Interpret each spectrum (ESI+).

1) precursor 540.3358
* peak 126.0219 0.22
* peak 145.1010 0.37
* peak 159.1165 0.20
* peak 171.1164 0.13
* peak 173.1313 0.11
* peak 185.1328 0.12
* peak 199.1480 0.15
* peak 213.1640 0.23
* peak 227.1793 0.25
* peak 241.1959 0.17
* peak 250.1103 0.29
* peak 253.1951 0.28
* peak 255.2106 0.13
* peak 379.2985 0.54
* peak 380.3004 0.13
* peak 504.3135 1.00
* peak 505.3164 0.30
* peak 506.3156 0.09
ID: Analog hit: (((3a,7a,14a)-3,7,14-trihydroxy-24-oxocholan-24-yl)amino)ethanesulfonic acid | CC(CCC(=O)NCCS(=O)(=O)O)C1CCC2(O)C3C(O)CC4CC(O)CCC4(C)C3CCC12C | [M+H-H2O]+ | delta +42.0470 | +C3H6. That gives C29H50NO6S+. The scaffold is a hypothesis. RT = 4.8 min.
Fragment ions: 126.0219 = C2H8NO3S+; 145.1010 = C11H13+; 159.1165 = C12H15+; 171.1164 = C13H15+; 185.1328 = C14H17+; 199.1480 = C15H19+; 213.1640 = C16H21+; 227.1793 = C17H23+; 241.1959 = C18H25+; 250.1103 = C10H20NO4S+; 253.1951 = C19H25+; 255.2106 = C19H27+; 379.2985 = C27H39O+; 504.3135 = C29H46NO4S+ loss of 2 H2O

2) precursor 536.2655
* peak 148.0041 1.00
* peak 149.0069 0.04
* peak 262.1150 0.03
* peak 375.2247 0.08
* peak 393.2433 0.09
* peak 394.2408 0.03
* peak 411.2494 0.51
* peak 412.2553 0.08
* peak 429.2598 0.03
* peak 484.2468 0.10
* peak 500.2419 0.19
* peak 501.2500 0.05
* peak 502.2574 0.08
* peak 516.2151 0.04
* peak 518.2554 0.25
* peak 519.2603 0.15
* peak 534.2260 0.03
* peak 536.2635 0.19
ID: [M+Na]+ of C26H43NO7S; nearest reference CC(CCC(=O)NCCS(=O)(=O)O)C1CCC2C3C(O)CC4CC(=O)CCC4(C)C3CC(O)C12C, or a close isomer. RT = 4.0 min.
Fragment ions: 148.0041 = C2H7NNaO3S+; 393.2433 = C21H38NaO3S+; 394.2408 = C22H36NO3S+; 411.2494 = C24H36NaO4+; 518.2554 = C26H41NNaO6S+ loss of H2O; 536.2635 = C26H43NNaO7S+ (precursor)

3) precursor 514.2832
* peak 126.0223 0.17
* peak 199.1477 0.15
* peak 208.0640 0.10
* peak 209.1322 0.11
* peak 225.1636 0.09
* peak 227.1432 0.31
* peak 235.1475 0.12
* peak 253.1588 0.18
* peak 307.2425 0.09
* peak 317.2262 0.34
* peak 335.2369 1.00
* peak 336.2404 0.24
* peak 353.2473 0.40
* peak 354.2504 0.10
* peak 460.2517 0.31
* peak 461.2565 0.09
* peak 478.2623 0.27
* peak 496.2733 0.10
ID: Composition C26H44NO7S+; not identified further. Likely class: Steroids and steroid derivatives. RT = 3.9 min.
Fragment ions: 126.0223 = C2H8NO3S+; 199.1477 = C15H19+; 208.0640 = C7H14NO4S+; 209.1322 = C16H17+; 225.1636 = C17H21+; 227.1432 = C16H19O+; 235.1475 = C18H19+; 253.1588 = C18H21O+; 307.2425 = C23H31+; 317.2262 = C24H29+; 335.2369 = C24H31O+; 353.2473 = C24H33O2+; 460.2517 = C26H38NO4S+ loss of 3 H2O; 478.2623 = C26H40NO5S+ loss of 2 H2O; 496.2733 = C26H42NO6S+ loss of H2O

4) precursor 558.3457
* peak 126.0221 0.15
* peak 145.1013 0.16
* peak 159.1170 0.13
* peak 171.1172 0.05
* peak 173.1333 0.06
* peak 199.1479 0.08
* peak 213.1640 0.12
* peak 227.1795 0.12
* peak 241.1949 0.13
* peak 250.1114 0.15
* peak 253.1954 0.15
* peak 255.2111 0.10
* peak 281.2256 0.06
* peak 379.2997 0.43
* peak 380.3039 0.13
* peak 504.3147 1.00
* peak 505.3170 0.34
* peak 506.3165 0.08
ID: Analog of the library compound (CC(CCC(=O)NCCS(=O)(=O)O)C1C(O)CC2C3C(O)CC4CC(O)CCC4(C)C3CCC21C); mass difference +42.0470, +C3H6. That gives C29H51NO7S ([M+H]+). The formula is firmer than the structure. RT = 4.8 min.
Fragment ions: 126.0221 = C2H8NO3S+; 145.1013 = C11H13+; 159.1170 = C12H15+; 171.1172 = C13H15+; 173.1333 = C13H17+; 199.1479 = C15H19+; 213.1640 = C16H21+; 227.1795 = C17H23+; 241.1949 = C18H25+; 250.1114 = C10H20NO4S+; 253.1954 = C19H25+; 255.2111 = C19H27+; 281.2256 = C21H29+; 379.2997 = C27H39O+; 504.3147 = C29H46NO4S+ loss of 3 H2O

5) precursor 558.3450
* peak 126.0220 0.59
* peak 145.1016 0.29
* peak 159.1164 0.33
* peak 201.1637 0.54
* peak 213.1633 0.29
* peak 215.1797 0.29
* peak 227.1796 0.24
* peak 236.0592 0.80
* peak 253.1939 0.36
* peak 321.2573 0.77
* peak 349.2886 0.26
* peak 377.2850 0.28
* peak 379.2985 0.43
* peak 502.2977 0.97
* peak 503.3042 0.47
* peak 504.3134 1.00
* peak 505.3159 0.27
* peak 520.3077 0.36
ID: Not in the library, but it fragments like a known compound (CC(CCC(O)C(C)C(=O)NCCS(=O)(=O)O)C1CCC2C3C(O)CC4CC(O)CCC4(C)C3CC(O)C12C) offset by -15.9949 = -O. Likely C29H51NO7S, observed as [M+H]+. Suggests one oxygen fewer (a deoxy form). The link is tentative. RT = 4.8 min.
Fragment ions: 126.0220 = C2H8NO3S+; 145.1016 = C11H13+; 159.1164 = C12H15+; 201.1637 = C15H21+; 213.1633 = C16H21+; 215.1797 = C16H23+; 227.1796 = C17H23+; 236.0592 = C8H14NO5S+; 349.2886 = C26H37+; 377.2850 = C27H37O+; 379.2985 = C27H39O+; 503.3042 = C26H47O7S+ loss of C3H5N; 504.3134 = C29H46NO4S+ loss of 3 H2O

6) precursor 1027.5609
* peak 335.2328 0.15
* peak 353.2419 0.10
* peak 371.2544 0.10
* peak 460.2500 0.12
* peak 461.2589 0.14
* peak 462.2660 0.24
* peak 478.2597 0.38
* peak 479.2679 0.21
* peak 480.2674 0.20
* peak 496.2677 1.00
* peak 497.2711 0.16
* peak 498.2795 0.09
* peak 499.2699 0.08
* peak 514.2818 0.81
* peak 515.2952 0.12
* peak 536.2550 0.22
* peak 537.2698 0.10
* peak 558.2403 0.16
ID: Composition C52H87N2O14S2+; not identified further. Likely class: Steroids and steroid derivatives. RT = 4.0 min.
Fragment ions: 335.2328 = C19H31N2O3+; 460.2500 = C26H38NO4S+; 462.2660 = C26H40NO4S+; 480.2674 = C36H34N+; 498.2795 = C36H36NO+

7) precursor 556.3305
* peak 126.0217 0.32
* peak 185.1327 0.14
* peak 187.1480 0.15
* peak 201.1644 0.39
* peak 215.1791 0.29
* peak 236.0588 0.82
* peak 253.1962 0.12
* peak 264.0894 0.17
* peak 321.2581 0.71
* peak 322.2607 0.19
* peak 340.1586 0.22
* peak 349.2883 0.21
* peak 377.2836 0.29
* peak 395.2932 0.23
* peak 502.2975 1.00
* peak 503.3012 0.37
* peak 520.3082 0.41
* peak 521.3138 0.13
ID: Composition C29H50NO7S+; not identified further. Likely class: Steroids and steroid derivatives. RT = 4.9 min.
Fragment ions: 126.0217 = C2H8NO3S+; 185.1327 = C14H17+; 187.1480 = C14H19+; 201.1644 = C15H21+; 215.1791 = C16H23+; 236.0588 = C8H14NO5S+; 264.0894 = C10H18NO5S+; 340.1586 = C17H26NO4S+; 349.2883 = C26H37+; 377.2836 = C27H37O+; 395.2932 = C27H39O2+; 502.2975 = C29H44NO4S+ loss of 3 H2O; 520.3082 = C29H46NO5S+ loss of 2 H2O

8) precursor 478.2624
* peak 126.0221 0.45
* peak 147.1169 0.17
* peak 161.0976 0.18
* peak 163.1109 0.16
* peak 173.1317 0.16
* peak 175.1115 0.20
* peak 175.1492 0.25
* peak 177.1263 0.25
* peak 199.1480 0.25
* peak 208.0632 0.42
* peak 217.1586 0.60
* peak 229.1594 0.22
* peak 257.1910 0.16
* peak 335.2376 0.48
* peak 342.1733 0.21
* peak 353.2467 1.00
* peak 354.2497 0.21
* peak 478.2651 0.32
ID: C26H40NO5S+; most likely C26H39NO5S as [M+H]+. No structure assigned. Likely class: Steroids and steroid derivatives. RT = 4.8 min.
Fragment ions: 126.0221 = C2H8NO3S+; 147.1169 = C11H15+; 163.1109 = C11H15O+; 173.1317 = C13H17+; 175.1115 = C12H15O+; 199.1480 = C15H19+; 208.0632 = C7H14NO4S+; 217.1586 = C15H21O+; 229.1594 = C16H21O+; 335.2376 = C24H31O+; 342.1733 = C17H28NO4S+; 353.2467 = C24H33O2+; 478.2651 = C26H40NO5S+ (precursor)
Ranked candidates: CC(CCC(=O)NCCS(=O)(=O)O)C1CCC2C3C=CC4=CC(=O)CCC4(C)C3CCC12C as [M+H]+ (in silico), p=0.17; CC(CCC(=O)NCCS(=O)(=O)O)C1CCC2C3C(O)CC4=CC(=O)CCC4(C)C3CCC12C as [M+H-H2O]+, p=0.06; not listed, p=0.77

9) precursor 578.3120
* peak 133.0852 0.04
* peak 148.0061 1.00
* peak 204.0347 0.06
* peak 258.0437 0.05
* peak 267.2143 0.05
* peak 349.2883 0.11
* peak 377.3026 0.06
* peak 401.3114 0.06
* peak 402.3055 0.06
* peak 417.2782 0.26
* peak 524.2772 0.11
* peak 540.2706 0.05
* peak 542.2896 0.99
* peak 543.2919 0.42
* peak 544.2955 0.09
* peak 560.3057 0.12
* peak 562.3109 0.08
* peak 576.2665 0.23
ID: C29H49NNaO7S+; most likely C29H49NO7S as [M+Na]+. No structure assigned. Likely class: Steroids and steroid derivatives. RT = 4.9 min.
Fragment ions: 148.0061 = C4H6NO3S+; 267.2143 = C17H31S+; 349.2883 = C26H37+; 377.3026 = C22H42NaO3+; 524.2772 = C26H45NaO7S+•

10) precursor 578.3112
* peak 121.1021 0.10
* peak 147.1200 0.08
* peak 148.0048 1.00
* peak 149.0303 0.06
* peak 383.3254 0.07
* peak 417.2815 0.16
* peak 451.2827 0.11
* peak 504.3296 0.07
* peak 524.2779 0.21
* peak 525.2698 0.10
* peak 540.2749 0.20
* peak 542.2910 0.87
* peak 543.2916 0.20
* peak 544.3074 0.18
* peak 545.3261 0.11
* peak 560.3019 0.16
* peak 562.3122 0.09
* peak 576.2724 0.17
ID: C29H49NNaO7S+; most likely C29H49NO7S as [M+Na]+. No structure assigned. Likely class: Steroids and steroid derivatives. RT = 4.9 min.
Fragment ions: 121.1021 = C9H13+; 147.1200 = C8H19S+; 148.0048 = C2H7NNaO3S+; 504.3296 = C27H47NNaO6+ loss of C2H2OS; 524.2779 = C26H45NaO7S+•; 560.3019 = C29H47NNaO6S+ loss of H2O

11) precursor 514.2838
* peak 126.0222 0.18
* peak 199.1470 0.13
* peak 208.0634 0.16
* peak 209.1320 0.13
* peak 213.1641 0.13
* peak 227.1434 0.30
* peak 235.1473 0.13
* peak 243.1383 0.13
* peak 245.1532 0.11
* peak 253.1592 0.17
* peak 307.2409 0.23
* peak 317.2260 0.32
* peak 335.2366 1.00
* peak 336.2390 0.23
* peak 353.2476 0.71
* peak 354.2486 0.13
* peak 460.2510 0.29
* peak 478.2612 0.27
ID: Composition C26H44NO7S+; not identified further. Likely class: Steroids and steroid derivatives. RT = 4.0 min.
Fragment ions: 126.0222 = C2H8NO3S+; 208.0634 = C7H14NO4S+; 209.1320 = C16H17+; 213.1641 = C16H21+; 227.1434 = C16H19O+; 235.1473 = C18H19+; 243.1383 = C16H19O2+; 245.1532 = C16H21O2+; 253.1592 = C18H21O+; 317.2260 = C24H29+; 335.2366 = C24H31O+; 353.2476 = C24H33O2+; 460.2510 = C26H38NO4S+ loss of 3 H2O; 478.2612 = C26H40NO5S+ loss of 2 H2O

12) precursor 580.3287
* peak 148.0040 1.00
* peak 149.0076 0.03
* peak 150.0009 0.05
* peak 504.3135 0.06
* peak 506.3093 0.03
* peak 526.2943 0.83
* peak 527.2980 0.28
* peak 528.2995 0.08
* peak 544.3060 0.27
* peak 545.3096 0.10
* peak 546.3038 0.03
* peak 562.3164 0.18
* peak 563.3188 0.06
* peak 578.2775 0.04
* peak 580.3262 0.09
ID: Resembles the [M+Na]+ spectrum of (((3a,7a,14a)-3,7,14-trihydroxy-24-oxocholan-24-yl)amino)ethanesulfonic acid (CC(CCC(=O)NCCS(=O)(=O)O)C1CCC2(O)C3C(O)CC4CC(O)CCC4(C)C3CCC12C, m/z 538.2809); the precursor differs by +C3H6. Ion C29H51NNaO7S+, neutral C29H51NO7S. The formula is firmer than the structure. RT = 4.8 min.
Fragment ions: 148.0040 = C2H7NNaO3S+; 504.3135 = C29H46NO4S+ loss of H5NaO3; 562.3164 = C29H49NNaO6S+ loss of H2O; 580.3262 = C29H51NNaO7S+ (precursor)

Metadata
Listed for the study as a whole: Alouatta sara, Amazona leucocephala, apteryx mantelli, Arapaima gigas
Acquired on: maXis
Material: gall bladder
Order: ciconiiformes
Method: positive ESI, C18, maXis qTOF
Extract: methanol (100%)
Dataset: BileAcid - AnimalExtracts 88 positive
Keywords: bile acid, animal extract
